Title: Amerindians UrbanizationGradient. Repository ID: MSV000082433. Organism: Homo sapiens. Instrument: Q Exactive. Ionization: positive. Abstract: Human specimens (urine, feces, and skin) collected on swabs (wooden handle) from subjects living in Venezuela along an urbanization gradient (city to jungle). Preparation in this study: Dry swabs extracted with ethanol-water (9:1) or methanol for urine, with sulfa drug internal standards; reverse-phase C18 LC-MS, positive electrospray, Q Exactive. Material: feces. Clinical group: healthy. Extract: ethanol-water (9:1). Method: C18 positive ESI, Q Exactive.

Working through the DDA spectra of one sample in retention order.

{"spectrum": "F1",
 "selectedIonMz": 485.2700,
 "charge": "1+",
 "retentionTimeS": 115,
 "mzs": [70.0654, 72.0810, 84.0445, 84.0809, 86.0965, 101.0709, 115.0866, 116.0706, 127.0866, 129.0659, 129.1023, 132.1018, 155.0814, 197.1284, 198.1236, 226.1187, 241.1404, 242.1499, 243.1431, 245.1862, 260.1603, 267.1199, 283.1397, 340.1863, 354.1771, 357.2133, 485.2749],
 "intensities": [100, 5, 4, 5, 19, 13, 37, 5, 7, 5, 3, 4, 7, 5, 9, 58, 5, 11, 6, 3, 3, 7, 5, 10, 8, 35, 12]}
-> Likely formula C21H36N6O7 ([M+H]+, ion C21H37N6O7+). Estimated probability 0.95.
Peak formulas, by exact mass: 70.0654 C4H8N+; 72.0810 C4H10N+; 84.0445 C4H6NO+; 84.0809 C5H10N+; 86.0965 C5H12N+; 101.0709 C4H9N2O+; 115.0866 C5H11N2O+; 116.0706 C5H10NO2+; 127.0866 C6H11N2O+; 129.0659 C5H9N2O2+; 155.0814 C7H11N2O2+; 197.1284 C10H17N2O2+; 198.1236 C9H16N3O2+; 226.1187 C10H16N3O3+; 242.1499 C11H20N3O3+; 283.1397 C12H19N4O4+; 340.1863 C16H26N3O5+; 354.1771 C15H24N5O5+; 357.2133 C16H29N4O5+; 485.2749 C21H37N6O7+ (precursor)

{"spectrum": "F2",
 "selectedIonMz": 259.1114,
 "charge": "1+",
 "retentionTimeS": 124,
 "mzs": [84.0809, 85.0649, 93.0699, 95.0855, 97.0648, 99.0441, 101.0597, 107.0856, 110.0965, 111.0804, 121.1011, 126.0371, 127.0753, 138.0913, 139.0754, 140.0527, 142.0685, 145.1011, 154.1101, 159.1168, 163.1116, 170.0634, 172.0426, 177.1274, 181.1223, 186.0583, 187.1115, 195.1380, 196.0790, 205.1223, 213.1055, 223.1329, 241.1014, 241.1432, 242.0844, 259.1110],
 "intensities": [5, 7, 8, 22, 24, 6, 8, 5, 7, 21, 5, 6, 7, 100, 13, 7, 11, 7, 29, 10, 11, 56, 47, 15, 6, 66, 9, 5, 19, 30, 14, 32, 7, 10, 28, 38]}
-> Likely formula C11H18N2O3S ([M+H]+, ion C11H19N2O3S+). Estimated probability 0.82.
Structure candidates for C11H18N2O3S [M+H]+, most likely first: 0.10 Carbapenem biosynthesis intermediate 5, CCC1C(=O)N2C1CC(SCCN)C2C(=O)O; 0.90 none of these
Peak formulas, by exact mass: 84.0809 C5H10N+; 85.0649 C5H9O+; 93.0699 C7H9+; 95.0855 C7H11+; 97.0648 C6H9O+; 99.0441 C5H7O2+; 101.0597 C5H9O2+; 107.0856 C8H11+; 110.0965 C7H12N+; 111.0804 C7H11O+; 126.0371 C6H8NS+; 127.0753 C7H11O2+; 138.0913 C8H12NO+; 139.0754 C8H11O2+; 140.0527 C7H10NS+; 142.0685 C7H12NS+; 163.1116 C11H15O+ (H4N2O2S lost); 170.0634 C8H12NOS+ (C3H7NO2 lost); 172.0426 C7H10NO2S+ (C4H9NO lost); 181.1223 C11H17O2+ (H2N2OS lost); 186.0583 C8H12NO2S+ (C3H7NO lost); 196.0790 C10H14NOS+ (CH5NO2 lost); 213.1055 C10H17N2OS+ (CH2O2 lost); 241.1014 C11H17N2O2S+ (H2O lost); 242.0844 C11H16NO3S+ (NH3 lost); 259.1110 C11H19N2O3S+ (precursor)

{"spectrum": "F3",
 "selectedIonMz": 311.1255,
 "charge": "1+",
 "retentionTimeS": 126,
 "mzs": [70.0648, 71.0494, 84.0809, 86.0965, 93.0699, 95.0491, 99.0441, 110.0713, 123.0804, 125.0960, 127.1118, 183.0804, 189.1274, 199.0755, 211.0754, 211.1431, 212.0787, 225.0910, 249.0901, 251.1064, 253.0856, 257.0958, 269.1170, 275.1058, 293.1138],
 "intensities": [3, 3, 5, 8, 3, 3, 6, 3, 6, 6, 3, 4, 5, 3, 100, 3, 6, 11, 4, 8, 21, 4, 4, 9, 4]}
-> The ion is C19H19O4+. Estimated probability 0.99.
Peak formulas, by exact mass: 99.0441 C5H7O2+; 123.0804 C8H11O+; 125.0960 C8H13O+; 211.0754 C14H11O2+; 225.0910 C15H13O2+ (C4H6O2 lost); 251.1064 C17H15O2+ (C2H4O2 lost); 253.0856 C16H13O3+ (C3H6O lost); 269.1170 C17H17O3+ (C2H2O lost); 275.1058 C19H15O2+ (2 H2O lost)

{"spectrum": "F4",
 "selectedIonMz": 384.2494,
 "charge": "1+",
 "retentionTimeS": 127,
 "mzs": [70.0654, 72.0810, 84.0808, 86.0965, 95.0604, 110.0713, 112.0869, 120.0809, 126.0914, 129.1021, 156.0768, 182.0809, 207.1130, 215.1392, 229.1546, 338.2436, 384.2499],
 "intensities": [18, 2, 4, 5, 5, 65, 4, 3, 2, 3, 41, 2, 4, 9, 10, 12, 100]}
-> Level 3: related to the [M+H]+ ion of a known compound, CCCCCCCCC(=O)NC(Cc1c[nH]cn1)C(=O)O, with +C4H8O2 (+88.0524 Da). (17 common, 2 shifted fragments) Formula C19H33N3O5, [M+H]+. The scaffold is a hypothesis.
Peak formulas, by exact mass: 70.0654 C4H8N+; 72.0810 C4H10N+; 84.0808 C5H10N+; 86.0965 C5H12N+; 95.0604 C5H7N2+; 110.0713 C5H8N3+; 112.0869 C5H10N3+; 120.0809 C8H10N+; 129.1021 C6H13N2O+; 156.0768 C6H10N3O2+; 338.2436 C18H32N3O3+ (CH2O2 lost); 384.2499 C19H34N3O5+ (precursor)

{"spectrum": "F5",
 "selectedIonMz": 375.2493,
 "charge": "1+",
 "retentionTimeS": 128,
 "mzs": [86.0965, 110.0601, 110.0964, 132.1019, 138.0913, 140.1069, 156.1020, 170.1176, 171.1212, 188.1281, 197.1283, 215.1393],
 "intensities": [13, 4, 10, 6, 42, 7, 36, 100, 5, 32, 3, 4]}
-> The ion is C18H35N2O6+. Estimated probability 0.95.
Peak formulas, by exact mass: 86.0965 C5H12N+; 110.0964 C7H12N+; 132.1019 C6H14NO2+; 138.0913 C8H12NO+; 140.1069 C8H14NO+; 156.1020 C8H14NO2+; 170.1176 C9H16NO2+; 188.1281 C9H18NO3+; 215.1393 C10H19N2O3+

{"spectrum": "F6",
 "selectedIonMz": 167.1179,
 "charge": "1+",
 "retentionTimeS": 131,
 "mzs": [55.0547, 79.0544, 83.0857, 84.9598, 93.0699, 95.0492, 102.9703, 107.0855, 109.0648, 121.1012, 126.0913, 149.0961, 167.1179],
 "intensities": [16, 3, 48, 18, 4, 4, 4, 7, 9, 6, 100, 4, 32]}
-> The ion is C9H15N2O+. Estimated probability 1.00.
Peak formulas, by exact mass: 55.0547 C4H7+; 83.0857 C6H11+ (C3H4N2O lost); 95.0492 C6H7O+ (C3H8N2 lost); 107.0855 C8H11+ (CH4N2O lost); 109.0648 C7H9O+ (C2H6N2 lost); 126.0913 C7H12NO+ (C2H3N lost); 167.1179 C9H15N2O+ (precursor)

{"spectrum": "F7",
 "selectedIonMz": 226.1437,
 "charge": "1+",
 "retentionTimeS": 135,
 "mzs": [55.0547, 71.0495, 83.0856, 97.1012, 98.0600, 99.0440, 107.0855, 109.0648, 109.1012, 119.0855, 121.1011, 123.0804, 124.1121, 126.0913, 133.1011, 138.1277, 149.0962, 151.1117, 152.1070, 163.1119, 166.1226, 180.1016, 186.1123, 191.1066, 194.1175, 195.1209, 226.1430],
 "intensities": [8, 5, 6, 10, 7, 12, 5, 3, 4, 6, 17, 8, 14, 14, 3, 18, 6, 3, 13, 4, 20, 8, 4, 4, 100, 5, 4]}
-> Likely formula C12H19NO3 ([M+H]+, ion C12H20NO3+). Estimated probability 0.91.
Peak formulas, by exact mass: 55.0547 C4H7+; 71.0495 C4H7O+; 83.0856 C6H11+; 97.1012 C7H13+; 98.0600 C5H8NO+; 99.0440 C5H7O2+; 107.0855 C8H11+; 119.0855 C9H11+; 123.0804 C8H11O+; 124.1121 C8H14N+; 126.0913 C7H12NO+; 138.1277 C9H16N+ (C3H4O3 lost); 149.0962 C10H13O+ (C2H7NO2 lost); 152.1070 C9H14NO+ (C3H6O2 lost); 166.1226 C10H16NO+ (C2H4O2 lost); 180.1016 C10H14NO2+ (C2H6O lost); 191.1066 C12H15O2+ (H2O + NH3 lost); 194.1175 C11H16NO2+ (CH4O lost); 226.1430 C12H20NO3+ (precursor)

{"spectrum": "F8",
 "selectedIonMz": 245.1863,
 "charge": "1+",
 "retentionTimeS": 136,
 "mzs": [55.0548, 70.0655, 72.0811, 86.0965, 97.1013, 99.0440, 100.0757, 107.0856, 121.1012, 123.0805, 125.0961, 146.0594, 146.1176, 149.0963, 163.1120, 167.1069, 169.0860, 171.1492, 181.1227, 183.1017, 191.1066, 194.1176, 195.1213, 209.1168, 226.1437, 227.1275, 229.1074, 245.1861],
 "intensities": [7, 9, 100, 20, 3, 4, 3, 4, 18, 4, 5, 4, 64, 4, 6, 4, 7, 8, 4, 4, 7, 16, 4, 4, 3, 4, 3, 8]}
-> Likely formula C12H24N2O3 ([M+H]+, ion C12H25N2O3+). Estimated probability 0.94.
Structure candidates for C12H24N2O3 [M+H]+, most likely first: 0.11 COC(=O)C(CC(C)C)NC(=O)C(N)C(C)C; 0.89 none of these
Peak formulas, by exact mass: 55.0548 C4H7+; 70.0655 C4H8N+; 72.0811 C4H10N+; 86.0965 C5H12N+; 107.0856 C8H11+; 125.0961 C8H13O+; 146.1176 C7H16NO2+ (C5H9NO lost); 163.1120 C11H15O+ (CH10N2O2 lost); 167.1069 C10H15O2+ (C2H10N2O lost); 171.1492 C9H19N2O+ (C3H6O2 lost); 245.1861 C12H25N2O3+ (precursor)

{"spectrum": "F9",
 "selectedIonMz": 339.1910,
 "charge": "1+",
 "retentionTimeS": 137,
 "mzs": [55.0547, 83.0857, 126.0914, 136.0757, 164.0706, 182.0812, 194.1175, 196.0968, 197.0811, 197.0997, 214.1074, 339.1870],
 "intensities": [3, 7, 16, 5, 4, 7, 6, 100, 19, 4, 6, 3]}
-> Formula C17H26N2O5 ([M+H]+), rings plus double bonds: 6. No structure assigned.
Peak formulas, by exact mass: 83.0857 C6H11+; 126.0914 C7H12NO+; 136.0757 C8H10NO+; 182.0812 C9H12NO3+; 194.1175 C11H16NO2+; 196.0968 C10H14NO3+; 197.0811 C10H13O4+; 214.1074 C10H16NO4+

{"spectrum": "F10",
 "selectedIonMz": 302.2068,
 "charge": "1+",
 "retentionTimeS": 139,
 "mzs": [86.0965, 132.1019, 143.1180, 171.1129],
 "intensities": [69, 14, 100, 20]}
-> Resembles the [M+H]+ spectrum of ValylIsoleucine (CCC(C)C(NC(=O)C(N)C(C)C)C(=O)O, m/z 231.1703); the precursor differs by +C3H5NO. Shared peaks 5, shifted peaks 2. So [M+H]+ of C14H27N3O4. The link is tentative.
Peak formulas, by exact mass: 86.0965 C5H12N+; 132.1019 C6H14NO2+; 143.1180 C7H15N2O+

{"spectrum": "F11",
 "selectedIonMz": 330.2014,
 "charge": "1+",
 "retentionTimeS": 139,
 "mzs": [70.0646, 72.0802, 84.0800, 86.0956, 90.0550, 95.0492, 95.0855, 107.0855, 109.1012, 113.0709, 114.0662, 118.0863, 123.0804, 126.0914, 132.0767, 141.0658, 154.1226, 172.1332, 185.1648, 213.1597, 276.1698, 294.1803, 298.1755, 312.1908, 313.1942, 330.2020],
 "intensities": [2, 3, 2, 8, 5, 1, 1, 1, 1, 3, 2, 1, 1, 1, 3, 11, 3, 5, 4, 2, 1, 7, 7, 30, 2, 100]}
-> Likely formula C15H27N3O5 ([M+H]+, ion C15H28N3O5+). Estimated probability 0.81.
Peak formulas, by exact mass: 70.0646 C4H8N+; 72.0802 C4H10N+; 84.0800 C5H10N+; 86.0956 C5H12N+; 90.0550 C3H8NO2+; 113.0709 C5H9N2O+; 114.0662 C4H8N3O+; 132.0767 C4H10N3O2+; 141.0658 C6H9N2O2+; 154.1226 C9H16NO+; 172.1332 C9H18NO2+; 185.1648 C10H21N2O+; 213.1597 C11H21N2O2+; 276.1698 C15H22N3O2+ (3 H2O lost); 294.1803 C15H24N3O3+ (2 H2O lost); 298.1755 C14H24N3O4+ (CH4O lost); 312.1908 C15H26N3O4+ (H2O lost); 330.2020 C15H28N3O5+ (precursor)

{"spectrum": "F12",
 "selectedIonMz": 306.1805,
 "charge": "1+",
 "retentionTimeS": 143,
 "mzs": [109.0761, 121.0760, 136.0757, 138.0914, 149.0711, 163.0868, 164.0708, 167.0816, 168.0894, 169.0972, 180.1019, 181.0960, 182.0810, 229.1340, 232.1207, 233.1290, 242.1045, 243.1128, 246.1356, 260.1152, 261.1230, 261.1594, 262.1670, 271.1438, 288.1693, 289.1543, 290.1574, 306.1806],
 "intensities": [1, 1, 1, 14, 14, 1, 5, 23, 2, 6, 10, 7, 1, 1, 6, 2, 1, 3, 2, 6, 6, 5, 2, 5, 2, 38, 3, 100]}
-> Tentative composition C16H24N3O3+. Estimated probability 0.86.
Peak formulas, by exact mass: 138.0914 C8H12NO+; 149.0711 C8H9N2O+; 164.0708 C9H10NO2+; 167.0816 C8H11N2O2+; 169.0972 C8H13N2O2+; 180.1019 C10H14NO2+; 181.0960 C9H13N2O2+; 232.1207 C13H16N2O2+•; 233.1290 C13H17N2O2+ (C3H7NO lost); 243.1128 C14H15N2O2+ (C2H9NO lost); 260.1152 C14H16N2O3+•; 261.1230 C14H17N2O3+ (C2H7N lost); 261.1594 C15H21N2O2+ (CH3NO lost); 271.1438 C16H19N2O2+ (H2O + NH3 lost); 288.1693 C16H22N3O2+ (H2O lost); 289.1543 C16H21N2O3+ (NH3 lost); 306.1806 C16H24N3O3+ (precursor)
